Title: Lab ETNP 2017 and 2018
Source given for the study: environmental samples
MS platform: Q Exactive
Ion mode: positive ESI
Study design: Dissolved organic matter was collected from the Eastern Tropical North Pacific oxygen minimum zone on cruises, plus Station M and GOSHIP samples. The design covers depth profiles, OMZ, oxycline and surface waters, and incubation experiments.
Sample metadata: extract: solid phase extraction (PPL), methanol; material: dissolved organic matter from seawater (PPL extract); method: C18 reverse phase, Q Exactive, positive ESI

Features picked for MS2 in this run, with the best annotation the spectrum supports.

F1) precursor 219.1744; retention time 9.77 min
(119.0857,3%) (C9H11+)
(131.0854,2%) (C10H11+ (C5H12O lost))
(133.1012,3%) (C10H13+ (C5H10O lost))
(145.1011,2%) (C11H13+ (C4H10O lost))
(159.1165,4%) (C12H15+ (C3H8O lost))
(161.1323,2%) (C12H17+ (C3H6O lost))
(173.1326,6%) (C13H17+ (C2H6O lost))
(201.1277,3%)
(203.1432,19%) (C14H19O+ (CH4 lost))
(219.1745,100%) (precursor)
Result: Composition C15H23O+; not identified further. Confidence 1.00.

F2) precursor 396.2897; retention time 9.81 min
(93.0699,30%) (C7H9+)
(94.0653,38%) (C6H8N+)
(96.0808,100%) (C6H10N+)
(108.0809,20%) (C7H10N+)
(119.0856,24%) (C9H11+)
(121.0644,25%) (C8H9O+)
(121.1012,31%) (C9H13+)
(136.0757,70%) (C8H10NO+)
(188.1070,23%) (C12H14NO+)
(378.2798,42%) (C26H36NO+ (H2O lost))
Result: Composition C26H38NO2+; not identified further. Confidence 0.99.

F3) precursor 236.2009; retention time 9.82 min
(81.0701,40%) (C6H9+)
(83.0857,100%) (C6H11+)
(95.0855,33%) (C7H11+)
(97.1012,71%) (C7H13+)
(100.0757,36%) (C5H10NO+)
(107.0856,36%) (C8H11+)
(121.1012,33%) (C9H13+)
(163.1482,89%) (C12H19+ (C3H7NO lost))
(181.1587,44%) (C12H21O+ (C3H5N lost))
(198.1852,47%) (C12H24NO+ (C3H2 lost))
Result: Composition C15H26NO+; not identified further. Confidence 0.97.
